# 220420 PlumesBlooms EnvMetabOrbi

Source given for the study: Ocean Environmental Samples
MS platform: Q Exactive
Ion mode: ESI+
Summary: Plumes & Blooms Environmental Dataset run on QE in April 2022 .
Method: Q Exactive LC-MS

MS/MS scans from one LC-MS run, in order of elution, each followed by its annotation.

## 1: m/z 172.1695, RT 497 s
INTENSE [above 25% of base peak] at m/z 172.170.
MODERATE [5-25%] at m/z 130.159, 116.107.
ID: Likely formula C10H21NO ([M+H]+, ion C10H22NO+). Likely class: Carboxylic acids and derivatives.
Chance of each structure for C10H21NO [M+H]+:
- 0.17 N,N-Dibutylacetamide, CCCCN(CCCC)C(C)=O
- 0.83 other
Peak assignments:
- m/z 172.170 C10H22NO+ precursor
- m/z 130.159 C8H20N+ (loss of C2H2O)
- m/z 116.107 C6H14NO+ (loss of C4H8)

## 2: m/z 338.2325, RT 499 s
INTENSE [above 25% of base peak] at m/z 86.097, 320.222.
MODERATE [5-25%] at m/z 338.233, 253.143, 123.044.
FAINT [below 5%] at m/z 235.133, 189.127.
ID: Likely formula C19H31NO4 ([M+H]+, ion C19H32NO4+).
Peak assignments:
- m/z 338.233 C19H32NO4+ precursor
- m/z 320.222 C19H30NO3+ (loss of H2O)
- m/z 253.143 C14H21O4+ (loss of C5H11N)
- m/z 235.133 C14H19O3+ (loss of C5H13NO)
- m/z 189.127 C13H17O+ (loss of C6H15NO3)
- m/z 123.044 C7H7O2+
- m/z 86.097 C5H12N+

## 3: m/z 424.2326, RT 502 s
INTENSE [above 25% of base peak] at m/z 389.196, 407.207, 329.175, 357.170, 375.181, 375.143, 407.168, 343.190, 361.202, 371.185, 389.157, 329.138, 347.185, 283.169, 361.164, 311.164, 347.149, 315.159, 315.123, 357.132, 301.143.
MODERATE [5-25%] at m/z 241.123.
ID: Likely formula C22H30O7 ([M+NH4]+, ion C22H34NO7+).
Peak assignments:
- m/z 407.207 C22H31O7+ (loss of NH3)
- m/z 389.196 C22H29O6+ (loss of H2O + NH3)
- m/z 375.181 C21H27O6+ (loss of CH7NO)
- m/z 371.185 C22H27O5+ (loss of 2 H2O + NH3)
- m/z 361.202 C21H29O5+ (loss of CH5NO2)
- m/z 361.164 C20H25O6+ (loss of C2H9NO)
- m/z 357.170 C21H25O5+ (loss of CH9NO2)
- m/z 347.185 C20H27O5+ (loss of C2H7NO2)
- m/z 347.149 C19H23O6+ (loss of C3H11NO)
- m/z 343.190 C21H27O4+ (loss of CH7NO3)
- m/z 329.175 C20H25O4+ (loss of C2H9NO3)
- m/z 329.138 C19H21O5+ (loss of C3H13NO2)
- m/z 315.159 C19H23O4+ (loss of C3H11NO3)
- m/z 311.164 C20H23O3+ (loss of C2H11NO4)
- m/z 283.169 C19H23O2+ (loss of C3H11NO5)

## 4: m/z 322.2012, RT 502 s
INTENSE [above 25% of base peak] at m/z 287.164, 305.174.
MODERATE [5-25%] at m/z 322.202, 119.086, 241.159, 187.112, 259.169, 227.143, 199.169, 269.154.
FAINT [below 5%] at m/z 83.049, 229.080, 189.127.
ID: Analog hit: Psilostachyin B | C=C1C(=O)OC2C1CCC(C)=C1CCC(=O)OC12C | [M+NH4]+ | delta +42.0470 | +C3H6. So [M+NH4]+ of C18H24O4. The link is tentative.
Peak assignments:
- m/z 322.202 C18H28NO4+ precursor
- m/z 305.174 C18H25O4+ (loss of NH3)
- m/z 287.164 C18H23O3+ (loss of H2O + NH3)
- m/z 269.154 C18H21O2+ (loss of 2 H2O + NH3)
- m/z 259.169 C17H23O2+ (loss of CH5NO2)
- m/z 241.159 C17H21O+ (loss of CH7NO3)
- m/z 227.143 C16H19O+ (loss of C2H9NO3)
- m/z 189.127 C13H17O+ (loss of C5H11NO3)
- m/z 187.112 C13H15O+ (loss of C5H13NO3)
- m/z 119.086 C9H11+

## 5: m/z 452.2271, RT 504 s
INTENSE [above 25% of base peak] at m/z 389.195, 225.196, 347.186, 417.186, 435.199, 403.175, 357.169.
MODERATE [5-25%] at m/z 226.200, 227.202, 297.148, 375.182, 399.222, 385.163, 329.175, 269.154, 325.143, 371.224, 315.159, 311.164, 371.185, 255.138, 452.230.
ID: Likely formula C23H30O8 ([M+NH4]+, ion C23H34NO8+).
Peak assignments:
- m/z 452.230 C23H34NO8+ precursor
- m/z 403.175 C22H27O7+ (loss of CH7NO)
- m/z 389.195 C22H29O6+ (loss of CH5NO2)
- m/z 375.182 C21H27O6+ (loss of C2H7NO2)
- m/z 371.185 C22H27O5+ (loss of CH7NO3)
- m/z 357.169 C21H25O5+ (loss of C2H9NO3)
- m/z 347.186 C20H27O5+ (loss of C3H7NO3)
- m/z 329.175 C20H25O4+ (loss of C3H9NO4)
- m/z 325.143 C20H21O4+ (loss of C3H13NO4)
- m/z 315.159 C19H23O4+ (loss of C4H11NO4)
- m/z 311.164 C20H23O3+ (loss of C3H11NO5)
- m/z 269.154 C18H21O2+ (loss of C5H13NO6)
- m/z 255.138 C17H19O2+ (loss of C6H15NO6)

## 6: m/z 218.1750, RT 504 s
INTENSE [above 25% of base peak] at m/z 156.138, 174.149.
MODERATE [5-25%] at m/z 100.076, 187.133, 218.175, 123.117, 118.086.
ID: Composition C11H24NO3+; not identified further.
Peak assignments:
- m/z 218.175 C11H24NO3+ precursor
- m/z 187.133 C10H19O3+ (loss of CH5N)
- m/z 174.149 C9H20NO2+ (loss of C2H4O)
- m/z 156.138 C9H18NO+ (loss of C2H6O2)
- m/z 123.117 C9H15+ (loss of C2H9NO3)
- m/z 118.086 C5H12NO2+ (loss of C6H12O)
- m/z 100.076 C5H10NO+ (loss of C6H14O2)

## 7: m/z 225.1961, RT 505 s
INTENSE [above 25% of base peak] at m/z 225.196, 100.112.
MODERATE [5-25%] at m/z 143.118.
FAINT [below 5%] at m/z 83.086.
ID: C13H24N2O, seen as [M+H]+; assigned to Dicyclohexylurea, O=C(NC1CCCCC1)NC1CCCCC1. Likely class: Organic carbonic acids and derivatives.
Chance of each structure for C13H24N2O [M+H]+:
- 0.98 Dicyclohexylurea, O=C(NC1CCCCC1)NC1CCCCC1
- 0.02 other
Peak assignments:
- m/z 225.196 C13H25N2O+ precursor
- m/z 143.118 C7H15N2O+ (loss of C6H10)
- m/z 100.112 C6H14N+ (loss of C7H11NO)
- m/z 83.086 C6H11+ (loss of C7H14N2O)

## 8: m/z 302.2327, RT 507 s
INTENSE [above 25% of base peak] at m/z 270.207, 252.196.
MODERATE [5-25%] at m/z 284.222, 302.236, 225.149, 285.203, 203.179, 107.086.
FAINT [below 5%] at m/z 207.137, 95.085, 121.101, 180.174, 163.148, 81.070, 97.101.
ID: Likely formula C16H31NO4 ([M+H]+, ion C16H32NO4+). Likely class: Fatty Acyls.
Chance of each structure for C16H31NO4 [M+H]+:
- 0.08 NCCOC(=O)CCCCCCCCCCCCC(=O)O
- 0.05 O=C(O)CCCCCCCCCCCCC(=O)NCCO (in silico)
- 0.87 other
Peak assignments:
- m/z 284.222 C16H30NO3+ (loss of H2O)
- m/z 270.207 C15H28NO3+ (loss of CH4O)
- m/z 252.196 C15H26NO2+ (loss of CH6O2)
- m/z 225.149 C13H21O3+ (loss of C3H11NO)
- m/z 207.137 C13H19O2+ (loss of C3H13NO2)
- m/z 203.179 C15H23+ (loss of CH9NO4)
- m/z 180.174 C12H22N+ (loss of C4H10O4)
- m/z 163.148 C12H19+ (loss of C4H13NO4)
- m/z 121.101 C9H13+ (loss of C7H19NO4)
- m/z 107.086 C8H11+ (loss of C8H21NO4)
- m/z 97.101 C7H13+
- m/z 95.085 C7H11+
- m/z 81.070 C6H9+

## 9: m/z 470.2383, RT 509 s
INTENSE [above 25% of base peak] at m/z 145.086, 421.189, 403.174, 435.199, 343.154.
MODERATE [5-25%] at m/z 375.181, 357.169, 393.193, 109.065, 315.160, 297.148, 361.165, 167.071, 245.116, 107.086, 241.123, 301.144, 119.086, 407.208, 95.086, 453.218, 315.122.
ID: Likely formula C23H32O9 ([M+NH4]+, ion C23H36NO9+).
Peak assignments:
- m/z 407.208 C22H31O7+ (loss of CH5NO2)
- m/z 375.181 C21H27O6+ (loss of C2H9NO3)
- m/z 361.165 C20H25O6+ (loss of C3H11NO3)
- m/z 357.169 C21H25O5+ (loss of C2H11NO4)
- m/z 343.154 C20H23O5+ (loss of C3H13NO4)
- m/z 245.116 C15H17O3+
- m/z 241.123 C16H17O2+
- m/z 167.071 C9H11O3+
- m/z 145.086 C7H13O3+
- m/z 119.086 C9H11+
- m/z 109.065 C7H9O+
- m/z 107.086 C8H11+
- m/z 95.086 C7H11+

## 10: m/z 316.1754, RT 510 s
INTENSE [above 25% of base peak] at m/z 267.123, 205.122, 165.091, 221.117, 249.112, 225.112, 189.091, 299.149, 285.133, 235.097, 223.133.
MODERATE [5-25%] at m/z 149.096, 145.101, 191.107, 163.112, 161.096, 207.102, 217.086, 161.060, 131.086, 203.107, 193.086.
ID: Likely formula C15H22O6 ([M+NH4]+, ion C15H26NO6+).
Peak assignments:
- m/z 299.149 C15H23O6+ (loss of NH3)
- m/z 285.133 C14H21O6+ (loss of CH5N)
- m/z 267.123 C14H19O5+ (loss of CH7NO)
- m/z 249.112 C14H17O4+ (loss of CH9NO2)
- m/z 235.097 C13H15O4+ (loss of C2H11NO2)
- m/z 225.112 C12H17O4+ (loss of C3H9NO2)
- m/z 223.133 C13H19O3+ (loss of C2H7NO3)
- m/z 221.117 C13H17O3+ (loss of C2H9NO3)
- m/z 217.086 C13H13O3+ (loss of C2H13NO3)
- m/z 207.102 C12H15O3+ (loss of C3H11NO3)
- m/z 205.122 C13H17O2+ (loss of C2H9NO4)
- m/z 203.107 C13H15O2+ (loss of C2H11NO4)
- m/z 191.107 C12H15O2+ (loss of C3H11NO4)
- m/z 189.091 C12H13O2+ (loss of C3H13NO4)
- m/z 165.091 C10H13O2+ (loss of C5H13NO4)
- m/z 163.112 C11H15O+ (loss of C4H11NO5)
- m/z 161.096 C11H13O+ (loss of C4H13NO5)
- m/z 161.060 C10H9O2+ (loss of C5H17NO4)
- m/z 149.096 C10H13O+ (loss of C5H13NO5)
- m/z 145.101 C11H13+ (loss of C4H13NO6)
- m/z 131.086 C10H11+ (loss of C5H15NO6)

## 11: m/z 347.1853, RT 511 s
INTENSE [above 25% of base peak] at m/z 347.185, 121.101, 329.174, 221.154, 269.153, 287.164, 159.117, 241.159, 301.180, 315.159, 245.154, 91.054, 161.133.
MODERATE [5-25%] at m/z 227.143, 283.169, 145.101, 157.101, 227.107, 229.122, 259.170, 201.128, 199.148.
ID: Composition C20H27O5+; not identified further.
Peak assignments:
- m/z 347.185 C20H27O5+ precursor
- m/z 329.174 C20H25O4+ (loss of H2O)
- m/z 315.159 C19H23O4+ (loss of CH4O)
- m/z 301.180 C19H25O3+ (loss of CH2O2)
- m/z 287.164 C18H23O3+ (loss of C2H4O2)
- m/z 283.169 C19H23O2+ (loss of CH2O2 + H2O)
- m/z 269.153 C18H21O2+ (loss of C2H6O3)
- m/z 259.170 C17H23O2+ (loss of C3H4O3)
- m/z 245.154 C16H21O2+ (loss of C4H6O3)
- m/z 241.159 C17H21O+ (loss of C3H6O4)
- m/z 229.122 C15H17O2+ (loss of C5H10O3)
- m/z 227.143 C16H19O+ (loss of C4H8O4)
- m/z 227.107 C15H15O2+ (loss of C5H12O3)
- m/z 221.154 C14H21O2+ (loss of C6H6O3)
- m/z 201.128 C14H17O+ (loss of C6H10O4)
- m/z 199.148 C15H19+ (loss of C5H8O5)
- m/z 161.133 C12H17+ (loss of C8H10O5)
- m/z 159.117 C12H15+ (loss of C8H12O5)
- m/z 157.101 C12H13+ (loss of C8H14O5)
- m/z 145.101 C11H13+
- m/z 121.101 C9H13+
- m/z 91.054 C7H7+

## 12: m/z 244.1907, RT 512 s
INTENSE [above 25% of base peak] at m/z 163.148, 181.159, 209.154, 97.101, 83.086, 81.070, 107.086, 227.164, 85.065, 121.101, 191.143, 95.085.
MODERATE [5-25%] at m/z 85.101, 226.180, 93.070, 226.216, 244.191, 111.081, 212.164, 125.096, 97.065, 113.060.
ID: Composition C13H26NO3+; not identified further.
Peak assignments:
- m/z 244.191 C13H26NO3+ precursor
- m/z 227.164 C13H23O3+ (loss of NH3)
- m/z 226.180 C13H24NO2+ (loss of H2O)
- m/z 212.164 C12H22NO2+ (loss of CH4O)
- m/z 209.154 C13H21O2+ (loss of H2O + NH3)
- m/z 191.143 C13H19O+ (loss of 2 H2O + NH3)
- m/z 181.159 C12H21O+ (loss of CH5NO2)
- m/z 163.148 C12H19+ (loss of CH7NO3)
- m/z 125.096 C8H13O+ (loss of C5H13NO2)
- m/z 121.101 C9H13+ (loss of C4H13NO3)
- m/z 113.060 C6H9O2+ (loss of C7H17NO)
- m/z 111.081 C7H11O+ (loss of C6H15NO2)
- m/z 107.086 C8H11+ (loss of C5H15NO3)
- m/z 97.101 C7H13+ (loss of C6H13NO3)
- m/z 97.065 C6H9O+ (loss of C7H17NO2)
- m/z 95.085 C7H11+ (loss of C6H15NO3)
- m/z 93.070 C7H9+ (loss of C6H17NO3)
- m/z 85.101 C6H13+ (loss of C7H13NO3)
- m/z 85.065 C5H9O+ (loss of C8H17NO2)
- m/z 83.086 C6H11+ (loss of C7H15NO3)
- m/z 81.070 C6H9+ (loss of C7H17NO3)
